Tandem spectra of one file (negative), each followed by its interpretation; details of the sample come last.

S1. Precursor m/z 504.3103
1. 279.2330 100.00 C18H31O2-
2. 504.3103 61.52 C25H47NO7P- precursor
3. 78.9590 13.20 O3P-
4. 224.0694 7.90 C7H15NO5P-
Ion C25H47NO7P-, likely [M-H]- of C25H48NO7P; structure open. Class: Glycerophospholipids. (p = 0.99). CE 27.5.
Possible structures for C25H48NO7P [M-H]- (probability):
  0.13 CCCCCC=CCC=CCCCCCCCC(=O)OCC(O)COP(=O)(O)OCCN(C)C (in silico)
  0.13 CCCCCC=CCC=CCCCCCCCC(=O)OC(CO)COP(=O)(O)OCCN(C)C
  0.74 not listed

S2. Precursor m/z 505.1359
1. 137.0245 100.00 C7H5O3-
2. 93.0345 39.89 C6H5O-
3. 205.0508 8.60 C11H9O4-
4. 190.0275 5.00
Ion C24H25O12-, likely [M-H]- of C24H26O12; structure open. (p = 1.00). CE 27.5.
Possible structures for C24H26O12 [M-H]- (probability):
  0.10 COc1cc(C=CC(=O)OCC2OC(Oc3ccccc3C(=O)O)C(O)C(O)C2O)cc(OC)c1O (in silico)
  0.90 not listed

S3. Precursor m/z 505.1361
1. 137.0245 100.00 C7H5O3-
2. 93.0345 38.79 C6H5O-
3. 205.0507 7.70 C11H9O4-
4. 190.0275 4.70
Ion C24H25O12-, likely [M-H]- of C24H26O12; structure open. (p = 1.00). CE 27.5.
Possible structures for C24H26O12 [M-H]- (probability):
  0.10 COc1cc(C=CC(=O)OCC2OC(Oc3ccccc3C(=O)O)C(O)C(O)C2O)cc(OC)c1O (in silico)
  0.90 not listed

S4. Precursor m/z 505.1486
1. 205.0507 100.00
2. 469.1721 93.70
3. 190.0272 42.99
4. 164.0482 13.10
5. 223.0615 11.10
Unassigned. CE 27.5.

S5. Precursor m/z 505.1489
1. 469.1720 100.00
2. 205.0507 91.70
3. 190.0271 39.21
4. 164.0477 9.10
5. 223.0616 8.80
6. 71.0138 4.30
Unknown. CE 27.5.

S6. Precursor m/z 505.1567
1. 181.0507 100.00 C9H9O4-
2. 505.1569 85.69 C21H29O14- precursor
3. 163.0401 34.11 C9H7O3-
4. 135.0452 12.00 C8H7O2-
5. 119.0499 5.60 C8H7O-
6. 93.0346 4.70
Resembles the [M+HCOO]- spectrum of Regaloside I (CC(=O)OCC(COC1OC(CO)C(O)C(O)C1O)OC(=O)C=Cc1ccc(O)cc1, m/z 487.1457); the precursor differs by +H2O. 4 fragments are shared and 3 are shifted. That gives C21H29O14-. The formula is firmer than the structure. CE 27.5.

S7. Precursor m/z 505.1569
1. 181.0507 100.00 C9H9O4-
2. 505.1570 86.08 C21H29O14- precursor
3. 163.0400 28.81 C9H7O3-
4. 135.0453 12.00 C8H7O2-
5. 113.0245 6.10 C5H5O3-
6. 119.0501 5.70 C8H7O-
7. 85.0294 5.10 C4H5O2-
8. 59.0138 4.60 C2H3O2-
9. 71.0138 4.60 C3H3O2-
Ion C21H29O14-, likely [M-H]- of C21H30O14; structure open. (p = 0.98). CE 27.5.

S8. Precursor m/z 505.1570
1. 181.0507 100.00 C9H9O4-
2. 505.1570 88.09 C21H29O14- precursor
3. 163.0401 33.50 C9H7O3-
4. 135.0451 12.30 C8H7O2-
5. 119.0503 6.80 C8H7O-
6. 72.9931 4.90
7. 93.0345 4.40
Level 3: related to the [M+HCOO]- ion of Regaloside I, CC(=O)OCC(COC1OC(CO)C(O)C(O)C1O)OC(=O)C=Cc1ccc(O)cc1, with +H2O (+18.0106 Da). (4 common, 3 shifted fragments) That gives C21H29O14-. Treat the relationship as a lead only. CE 27.5.

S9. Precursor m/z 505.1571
1. 505.1566 100.00 C21H29O14- precursor
2. 181.0506 98.39 C9H9O4-
3. 163.0401 33.20 C9H7O3-
4. 135.0451 11.00 C8H7O2-
5. 119.0502 7.60 C8H7O-
6. 72.9930 6.50
7. 101.0241 5.40 C4H5O3-
8. 93.0342 5.20
9. 59.0137 4.80 C2H3O2-
10. 71.0136 4.10 C3H3O2-
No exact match. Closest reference: Glucopyranoside, beta-L-fructofuranosyl 6-O-[(2E)-3-(4-hydroxyphenyl)-1-oxo-2-propen-1-yl]-, O=C(C=Cc1ccc(O)cc1)OCC1OC(OC2(CO)OC(CO)C(O)C2O)C(O)C(O)C1O ([M-H]- 487.1457), shifted by +18.0106 (+H2O). (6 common, 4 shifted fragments) That gives C21H29O14-. Treat the relationship as a lead only. CE 27.5.

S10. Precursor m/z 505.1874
1. 163.0401 100.00 C9H7O3-
2. 119.0502 88.82 C8H7O-
3. 311.0929 31.81 C18H15O5-
4. 341.1396 25.00 C20H21O5-
5. 326.1158 19.20 C19H18O5-•
Composition C29H29O8-; not identified further. (p = 0.96). CE 27.5.

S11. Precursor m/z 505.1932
1. 445.1718 100.00 C20H29O11- (C2H4O2 lost)
2. 89.0243 84.08 C3H5O3-
3. 59.0138 75.00 C2H3O2-
4. 71.0137 54.59 C3H3O2-
5. 101.0244 31.40 C4H5O3-
6. 149.0452 22.20 C5H9O5-
7. 131.0348 16.30 C5H7O4-
8. 113.0242 15.60 C5H5O3-
9. 119.0347 14.40 C4H7O4-
10. 191.0568 10.60 C7H11O6-
11. 313.1293 8.20 C15H21O7-
12. 73.0294 8.00 C3H5O2-
13. 179.0563 8.00 C6H11O6-
14. 85.0294 6.10 C4H5O2-
Composition C22H33O13-; not identified further. (p = 1.00). CE 27.5.

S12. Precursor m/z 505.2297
1. 59.0138 100.00 C2H3O2-
2. 347.1713 52.69 C16H27O8-
3. 505.2298 15.80 C23H37O12- precursor
4. 101.0242 10.50 C4H5O3-
5. 71.0139 7.20 C3H3O2-
6. 283.1539 6.30
7. 113.0243 5.90 C5H5O3-
8. 89.0245 4.70 C3H5O3-
9. 161.0453 4.60 C6H9O5-
Composition C23H37O12-; not identified further. (p = 1.00). CE 27.5.

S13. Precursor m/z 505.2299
1. 445.2086 100.00 C21H33O10- (C2H4O2 lost)
2. 101.0244 24.00 C4H5O3-
3. 71.0137 22.50 C3H3O2-
4. 161.0457 18.30 C6H9O5-
5. 313.1662 13.40 C16H25O6-
6. 113.0243 12.60 C5H5O3-
7. 73.0295 11.90 C3H5O2-
8. 89.0244 11.60 C3H5O3-
9. 59.0138 10.70 C2H3O2-
10. 85.0295 6.60 C4H5O2-
11. 99.0087 5.20 C4H3O3-
12. 137.0241 4.00 C7H5O3-
Composition C23H37O12-; not identified further. (p = 1.00). CE 27.5.
Possible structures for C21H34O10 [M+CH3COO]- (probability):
  0.10 CC1(C)C2C=C(COC3OC(COC4OCC(O)(CO)C4O)C(O)C(O)C3O)CC1C2
  0.90 not listed

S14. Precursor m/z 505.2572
1. 505.2574 100.00 C24H42O9P- precursor
2. 277.2177 99.32 C18H29O2-
3. 152.9958 52.20 C3H6O5P-
4. 78.9589 14.00 O3P-
Lipid LPG 18:3 (C24H43O9P, [M-H]-); chains and positions are not fixed. (p = 0.95). CE 27.5.

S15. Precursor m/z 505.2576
1. 505.2576 100.00 C24H42O9P- precursor
2. 277.2173 99.61 C18H29O2-
3. 152.9958 47.80 C3H6O5P-
4. 78.9589 10.70 O3P-
lysophosphatidylglycerol; LPG 18:3; C24H43O9P; [M-H]-. CE 27.5.

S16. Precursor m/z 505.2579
1. 277.2174 100.00 C18H29O2-
2. 505.2581 66.70 C24H42O9P- precursor
3. 152.9960 16.39 C3H6O5P-
4. 78.9589 5.40 O3P-
Level 3: LPG 18:3 | C24H43O9P | [M-H]-. The chain is known only by its carbons and double bonds. CE 27.5.

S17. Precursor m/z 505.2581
1. 277.2174 100.00 C18H29O2-
2. 505.2575 64.01 C24H42O9P- precursor
3. 152.9958 15.41 C3H6O5P-
Lipid LPG 18:3 (C24H43O9P, [M-H]-); chains and positions are not fixed. (p = 0.96). CE 27.5.

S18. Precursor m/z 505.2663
1. 505.2667 100.00 C24H41O11- precursor
2. 373.2234 85.11 C19H33O7-
3. 101.0244 54.20 C4H5O3-
4. 71.0138 54.00 C3H3O2-
5. 59.0138 34.30 C2H3O2-
6. 113.0245 30.00 C5H5O3-
7. 85.0295 27.59 C4H5O2-
8. 73.0294 23.00 C3H5O2-
9. 89.0244 20.61 C3H5O3-
10. 161.0457 13.20 C6H9O5-
11. 83.0138 10.80 C4H3O2-
12. 99.0086 8.80 C4H3O3-
13. 159.0301 6.00 C6H7O5-
14. 95.0137 5.40 C5H3O2-
Ion C24H41O11-, likely [M-H]- of C24H42O11; structure open. (p = 0.97). CE 27.5.

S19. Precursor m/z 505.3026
1. 505.3024 100.00 C25H45O10- precursor
2. 255.2332 76.42 C16H31O2-
3. 113.0244 17.20 C5H5O3-
4. 85.0294 12.81 C4H5O2-
5. 75.0087 10.80 C2H3O3-
6. 59.0139 9.00 C2H3O2-
7. 71.0138 8.90 C3H3O2-
8. 99.0089 7.90 C4H3O3-
9. 95.0136 4.40 C5H3O2-
10. 87.0086 3.80 C3H3O3-
11. 267.0721 3.60 C9H15O9-
Ion C25H45O10-, likely [M-H]- of C25H46O10; structure open. (p = 0.99). CE 27.5.
Possible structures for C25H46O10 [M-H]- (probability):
  0.09 CCCCCCCCCCCCCCCC(=O)OCC(O)COC1OC(C(=O)O)C(O)C(O)C1O (in silico)
  0.05 CCCCCCCCCCCCCCCC(=O)OCC(CO)OC1OC(C(=O)O)C(O)C(O)C1O (in silico)
  0.86 not listed

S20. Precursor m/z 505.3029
1. 505.3030 100.00 C25H45O10- precursor
2. 255.2333 98.10 C16H31O2-
3. 113.0244 13.60 C5H5O3-
4. 85.0296 13.20 C4H5O2-
5. 75.0087 12.90 C2H3O3-
6. 59.0138 9.00 C2H3O2-
7. 71.0139 7.70 C3H3O2-
8. 249.0621 7.50 C9H13O8-
9. 99.0088 6.10 C4H3O3-
10. 87.0088 4.70 C3H3O3-
Ion C25H45O10-, likely [M-H]- of C25H46O10; structure open. (p = 0.99). CE 27.5.
Possible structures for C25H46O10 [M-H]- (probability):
  0.09 CCCCCCCCCCCCCCCC(=O)OCC(O)COC1OC(C(=O)O)C(O)C(O)C1O (in silico)
  0.05 CCCCCCCCCCCCCCCC(=O)OCC(CO)OC1OC(C(=O)O)C(O)C(O)C1O (in silico)
  0.86 not listed

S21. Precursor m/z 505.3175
1. 505.3184 100.00 C29H45O7- precursor
2. 162.0687 44.90 C10H10O2-•
3. 177.0921 31.40 C11H13O2-
4. 327.2176 31.30 C18H31O5-
5. 150.0686 18.10 C9H10O2-•
6. 487.3068 17.70 C29H43O6- (H2O lost)
7. 281.2124 14.70 C17H29O3-
8. 426.2786 10.30 C27H38O4-•
9. 163.0762 8.70 C10H11O2-
10. 263.2020 7.80 C17H27O2-
11. 441.3024 7.50 C28H41O4- (CH2O2 + H2O lost)
12. 176.0838 6.80 C11H12O2-•
13. 205.1231 3.70 C13H17O2-
Ion C29H45O7-, likely [M-H]- of C29H46O7; structure open. (p = 0.92). CE 27.5.

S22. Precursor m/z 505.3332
1. 461.3432 100.00 C32H45O2- (CO2 lost)
2. 446.3198 20.50 C31H42O2-•
3. 324.2090 18.80 C22H28O2-•
4. 505.3340 15.91 C33H45O4- precursor
5. 392.2724 15.30 C27H36O2-•
6. 323.2020 9.40 C22H27O2-
7. 254.1315 6.60
8. 269.1541 5.90 C18H21O2-
9. 377.2486 5.80 C26H33O2-
10. 322.1943 4.90
Ion C33H45O4-, likely [M-H]- of C33H46O4; structure open. (p = 0.96). CE 27.5.

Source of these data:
Study organism: Coptis chinensis
MS platform: Q Exactive
Data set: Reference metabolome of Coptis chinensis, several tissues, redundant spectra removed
